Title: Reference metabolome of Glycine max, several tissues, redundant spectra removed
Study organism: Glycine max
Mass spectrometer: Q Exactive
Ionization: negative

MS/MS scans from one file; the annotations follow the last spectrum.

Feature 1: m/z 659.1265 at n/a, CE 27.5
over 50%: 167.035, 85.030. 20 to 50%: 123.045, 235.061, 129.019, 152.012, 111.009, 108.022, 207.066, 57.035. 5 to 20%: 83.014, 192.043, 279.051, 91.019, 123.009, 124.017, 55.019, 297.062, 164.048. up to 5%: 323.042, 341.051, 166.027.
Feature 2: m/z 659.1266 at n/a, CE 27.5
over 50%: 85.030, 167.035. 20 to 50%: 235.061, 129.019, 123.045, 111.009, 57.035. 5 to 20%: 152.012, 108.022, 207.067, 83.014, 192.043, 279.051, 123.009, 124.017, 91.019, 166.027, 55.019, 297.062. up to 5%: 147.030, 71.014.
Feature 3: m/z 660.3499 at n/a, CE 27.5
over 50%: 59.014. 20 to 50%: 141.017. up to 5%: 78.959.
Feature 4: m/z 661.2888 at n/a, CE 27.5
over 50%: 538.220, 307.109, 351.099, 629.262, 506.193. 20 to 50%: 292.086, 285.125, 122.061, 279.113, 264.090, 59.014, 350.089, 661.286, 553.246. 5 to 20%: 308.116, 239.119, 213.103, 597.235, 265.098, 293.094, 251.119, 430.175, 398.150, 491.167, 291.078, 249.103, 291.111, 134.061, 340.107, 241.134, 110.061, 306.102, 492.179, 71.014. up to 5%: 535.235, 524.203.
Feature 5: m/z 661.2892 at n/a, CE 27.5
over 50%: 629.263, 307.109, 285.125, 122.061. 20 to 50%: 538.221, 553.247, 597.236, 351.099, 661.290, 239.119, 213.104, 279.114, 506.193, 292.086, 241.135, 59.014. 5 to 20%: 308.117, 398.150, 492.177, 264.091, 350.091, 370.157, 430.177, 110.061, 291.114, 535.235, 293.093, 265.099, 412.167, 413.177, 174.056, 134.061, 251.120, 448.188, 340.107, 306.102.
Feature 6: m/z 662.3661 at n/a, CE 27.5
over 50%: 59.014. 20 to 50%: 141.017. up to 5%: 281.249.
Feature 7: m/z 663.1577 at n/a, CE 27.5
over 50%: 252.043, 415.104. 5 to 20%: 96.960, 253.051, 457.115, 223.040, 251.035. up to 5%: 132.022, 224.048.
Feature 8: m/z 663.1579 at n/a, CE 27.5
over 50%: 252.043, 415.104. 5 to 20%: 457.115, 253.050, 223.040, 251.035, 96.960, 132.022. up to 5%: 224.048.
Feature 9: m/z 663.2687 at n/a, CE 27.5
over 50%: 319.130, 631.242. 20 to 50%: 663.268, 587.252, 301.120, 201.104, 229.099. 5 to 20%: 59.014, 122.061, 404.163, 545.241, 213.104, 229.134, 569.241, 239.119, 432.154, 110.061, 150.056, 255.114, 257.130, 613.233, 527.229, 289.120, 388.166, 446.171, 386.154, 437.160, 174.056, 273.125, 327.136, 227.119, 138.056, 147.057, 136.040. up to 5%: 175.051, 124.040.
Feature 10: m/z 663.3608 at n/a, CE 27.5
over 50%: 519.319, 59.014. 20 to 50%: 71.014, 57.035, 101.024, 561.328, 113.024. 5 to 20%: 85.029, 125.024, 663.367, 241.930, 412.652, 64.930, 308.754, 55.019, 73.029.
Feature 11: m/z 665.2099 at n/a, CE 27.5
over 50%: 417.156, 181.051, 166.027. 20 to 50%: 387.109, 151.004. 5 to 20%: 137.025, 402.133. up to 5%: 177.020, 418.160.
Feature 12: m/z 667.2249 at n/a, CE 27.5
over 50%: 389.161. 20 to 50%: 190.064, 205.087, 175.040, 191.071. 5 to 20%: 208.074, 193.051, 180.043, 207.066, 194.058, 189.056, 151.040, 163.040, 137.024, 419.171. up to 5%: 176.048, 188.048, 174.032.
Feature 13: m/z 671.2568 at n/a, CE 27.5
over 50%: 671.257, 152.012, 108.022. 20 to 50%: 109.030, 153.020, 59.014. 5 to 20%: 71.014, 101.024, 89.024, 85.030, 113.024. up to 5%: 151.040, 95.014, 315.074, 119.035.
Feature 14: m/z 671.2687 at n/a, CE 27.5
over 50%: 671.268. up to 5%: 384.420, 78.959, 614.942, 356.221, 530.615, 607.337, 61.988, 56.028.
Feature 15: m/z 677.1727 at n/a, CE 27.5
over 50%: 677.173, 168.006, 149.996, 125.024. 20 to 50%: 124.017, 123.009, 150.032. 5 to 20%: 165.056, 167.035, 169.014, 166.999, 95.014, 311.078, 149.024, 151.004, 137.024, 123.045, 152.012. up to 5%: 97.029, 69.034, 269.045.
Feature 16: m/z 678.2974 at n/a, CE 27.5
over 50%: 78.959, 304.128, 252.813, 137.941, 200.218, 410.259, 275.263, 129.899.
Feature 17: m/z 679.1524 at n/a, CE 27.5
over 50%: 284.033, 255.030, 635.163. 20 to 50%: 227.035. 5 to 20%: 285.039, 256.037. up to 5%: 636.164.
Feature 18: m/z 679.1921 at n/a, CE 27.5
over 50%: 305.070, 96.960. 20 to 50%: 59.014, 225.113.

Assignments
1 (659.1265): Likely formula C30H28O17 ([M-H]-, ion C30H27O17-).
Peak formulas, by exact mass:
55.019 = C3H3O-
57.035 = C3H5O-
83.014 = C4H3O2-
85.030 = C4H5O2-
108.022 = C6H4O2-•
111.009 = C5H3O3-
123.045 = C7H7O2-
129.019 = C5H5O4-
152.012 = C7H4O4-•
167.035 = C8H7O4-
192.043 = C10H8O4-•
207.066 = C11H11O4-
235.061 = C12H11O5-
279.051 = C13H11O7-
297.062 = C13H13O8-
341.051 = C14H13O10-
2 (659.1266): Likely formula C30H28O17 ([M-H]-, ion C30H27O17-).
Peak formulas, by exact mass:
55.019 = C3H3O-
57.035 = C3H5O-
71.014 = C3H3O2-
83.014 = C4H3O2-
85.030 = C4H5O2-
108.022 = C6H4O2-•
111.009 = C5H3O3-
123.045 = C7H7O2-
129.019 = C5H5O4-
147.030 = C5H7O5-
152.012 = C7H4O4-•
167.035 = C8H7O4-
192.043 = C10H8O4-•
207.067 = C11H11O4-
235.061 = C12H11O5-
279.051 = C13H11O7-
297.062 = C13H13O8-
3 (660.3499): Not annotated.
4 (661.2888): Likely formula C35H42N4O9 ([M-H]-, ion C35H41N4O9-).
Peak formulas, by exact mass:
59.014 = C2H3O2-
71.014 = C3H3O2-
110.061 = C6H8NO-
122.061 = C7H8NO-
134.061 = C8H8NO-
213.103 = C13H13N2O-
239.119 = C15H15N2O-
241.134 = C15H17N2O-
249.103 = C16H13N2O-
251.119 = C16H15N2O-
264.090 = C16H12N2O2-•
265.098 = C16H13N2O2-
279.113 = C17H15N2O2-
285.125 = C16H17N2O3-
291.078 = C17H11N2O3-
292.086 = C17H12N2O3-•
293.094 = C17H13N2O3-
307.109 = C18H15N2O3-
308.116 = C18H16N2O3-•
350.089 = C19H14N2O5-•
351.099 = C19H15N2O5-
398.150 = C24H20N3O3-
430.175 = C25H24N3O4-
506.193 = C27H28N3O7-
524.203 = C27H30N3O8-
597.235 = C33H33N4O7-
629.262 = C34H37N4O8-
661.286 = C35H41N4O9- (precursor)
5 (661.2892): Likely formula C35H42N4O9 ([M-H]-, ion C35H41N4O9-).
Peak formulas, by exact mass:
59.014 = C2H3O2-
110.061 = C6H8NO-
122.061 = C7H8NO-
134.061 = C8H8NO-
174.056 = C10H8NO2-
213.104 = C13H13N2O-
239.119 = C15H15N2O-
241.135 = C15H17N2O-
251.120 = C16H15N2O-
264.091 = C16H12N2O2-•
265.099 = C16H13N2O2-
279.114 = C17H15N2O2-
285.125 = C16H17N2O3-
292.086 = C17H12N2O3-•
293.093 = C17H13N2O3-
307.109 = C18H15N2O3-
308.117 = C18H16N2O3-•
340.107 = C18H16N2O5-•
350.091 = C19H14N2O5-•
351.099 = C19H15N2O5-
398.150 = C24H20N3O3-
412.167 = C25H22N3O3-
413.177 = C27H25O4-
430.177 = C25H24N3O4-
448.188 = C25H26N3O5-
492.177 = C26H26N3O7-
506.193 = C27H28N3O7-
597.236 = C33H33N4O7-
629.263 = C34H37N4O8-
661.290 = C35H41N4O9- (precursor)
6 (662.3661): Unknown.
7 (663.1577): Likely formula C30H32O17 ([M-H]-, ion C30H31O17-). Class: Isoflavonoids.
Peak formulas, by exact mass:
252.043 = C15H8O4-•
253.051 = C15H9O4-
415.104 = C21H19O9-
457.115 = C23H21O10-
Candidates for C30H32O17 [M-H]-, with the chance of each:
O=C(O)CC(=O)OCC1OC(Oc2ccc3c(=O)c(-c4ccc(OC5OC(CO)C(O)C(O)C5O)cc4)coc3c2)C(O)C(O)C1O (in silico) (0.09)
O=C(O)CC(=O)OCC1OC(Oc2ccc(-c3coc4cc(OC5OC(CO)C(O)C(O)C5O)ccc4c3=O)cc2)C(O)C(O)C1O (in silico) (0.04)
something else (0.87)
8 (663.1579): Likely formula C30H32O17 ([M-H]-, ion C30H31O17-).
Peak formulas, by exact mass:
252.043 = C15H8O4-•
253.050 = C15H9O4-
415.104 = C21H19O9-
457.115 = C23H21O10-
Candidates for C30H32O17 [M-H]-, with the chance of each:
O=C(O)CC(=O)OCC1OC(Oc2ccc3c(=O)c(-c4ccc(OC5OC(CO)C(O)C(O)C5O)cc4)coc3c2)C(O)C(O)C1O (in silico) (0.09)
O=C(O)CC(=O)OCC1OC(Oc2ccc(-c3coc4cc(OC5OC(CO)C(O)C(O)C5O)ccc4c3=O)cc2)C(O)C(O)C1O (in silico) (0.04)
something else (0.87)
9 (663.2687): Likely formula C34H40N4O10 ([M-H]-, ion C34H39N4O10-).
Peak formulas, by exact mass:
59.014 = C2H3O2-
110.061 = C6H8NO-
122.061 = C7H8NO-
124.040 = C6H6NO2-
136.040 = C7H6NO2-
138.056 = C7H8NO2-
147.057 = C8H7N2O-
150.056 = C8H8NO2-
174.056 = C10H8NO2-
175.051 = C9H7N2O2-
201.104 = C12H13N2O-
213.104 = C13H13N2O-
227.119 = C14H15N2O-
229.099 = C13H13N2O2-
229.134 = C14H17N2O-
239.119 = C15H15N2O-
255.114 = C15H15N2O2-
257.130 = C15H17N2O2-
273.125 = C15H17N2O3-
301.120 = C16H17N2O4-
319.130 = C16H19N2O5-
327.136 = C18H19N2O4-
388.166 = C23H22N3O3-
432.154 = C24H22N3O5-
446.171 = C25H24N3O5-
631.242 = C33H35N4O9-
663.268 = C34H39N4O10- (precursor)
10 (663.3608): The ion is C32H55O14-.
Peak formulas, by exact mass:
55.019 = C3H3O-
57.035 = C3H5O-
59.014 = C2H3O2-
71.014 = C3H3O2-
73.029 = C3H5O2-
85.029 = C4H5O2-
101.024 = C4H5O3-
113.024 = C5H5O3-
125.024 = C6H5O3-
519.319 = C26H47O10-
561.328 = C28H49O11-
11 (665.2099): Likely formula C31H38O16 ([M-H]-, ion C31H37O16-).
Peak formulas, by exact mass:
137.025 = C7H5O3-
166.027 = C8H6O4-•
177.020 = C9H5O4-
181.051 = C9H9O4-
387.109 = C20H19O8-
402.133 = C21H22O8-•
417.156 = C22H25O8-
Candidates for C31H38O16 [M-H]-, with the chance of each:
COc1cc(C2OCC3C(c4cc(OC)c(OC5OC(COC(=O)CC(=O)O)C(O)C(O)C5O)c(OC)c4)OCC23)cc(OC)c1O (in silico) (0.16)
something else (0.84)
12 (667.2249): Likely formula C31H40O16 ([M-H]-, ion C31H39O16-).
Peak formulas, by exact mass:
137.024 = C7H5O3-
151.040 = C8H7O3-
163.040 = C9H7O3-
175.040 = C10H7O3-
180.043 = C9H8O4-•
189.056 = C11H9O3-
190.064 = C11H10O3-•
191.071 = C11H11O3-
193.051 = C10H9O4-
194.058 = C10H10O4-•
205.087 = C12H13O3-
207.066 = C11H11O4-
208.074 = C11H12O4-•
389.161 = C21H25O7-
419.171 = C22H27O8-
13 (671.2568): Likely formula C31H44O16 ([M-H]-, ion C31H43O16-).
Peak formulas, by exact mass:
59.014 = C2H3O2-
71.014 = C3H3O2-
85.030 = C4H5O2-
89.024 = C3H5O3-
95.014 = C5H3O2-
101.024 = C4H5O3-
108.022 = C6H4O2-•
109.030 = C6H5O2-
113.024 = C5H5O3-
119.035 = C4H7O4-
151.040 = C8H7O3-
152.012 = C7H4O4-•
153.020 = C7H5O4-
671.257 = C31H43O16- (precursor)
14 (671.2687): Unassigned.
15 (677.1727): Tentative composition C31H33O17-.
Peak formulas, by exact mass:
69.034 = C4H5O-
95.014 = C5H3O2-
97.029 = C5H5O2-
123.045 = C7H7O2-
124.017 = C6H4O3-•
125.024 = C6H5O3-
137.024 = C7H5O3-
149.024 = C8H5O3-
150.032 = C8H6O3-•
165.056 = C9H9O3-
167.035 = C8H7O4-
168.006 = C7H4O5-•
169.014 = C7H5O5-
269.045 = C15H9O5-
311.078 = C14H15O8-
677.173 = C31H33O17- (precursor)
16 (678.2974): No annotation.
17 (679.1524): Likely formula C30H32O18 ([M-H]-, ion C30H31O18-). Class: Flavonoids.
Peak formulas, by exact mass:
227.035 = C13H7O4-
284.033 = C15H8O6-•
285.039 = C15H9O6-
635.163 = C29H31O16-
Candidates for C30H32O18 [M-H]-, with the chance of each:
Kaempferol 3-(6G-malonylneohesperidoside), CC1OC(OC2C(Oc3c(-c4ccc(O)cc4)oc4cc(O)cc(O)c4c3=O)OC(COC(=O)CC(=O)O)C(O)C2O)C(O)C(O)C1O (0.44)
something else (0.56)
18 (679.1921): No confident match or formula.
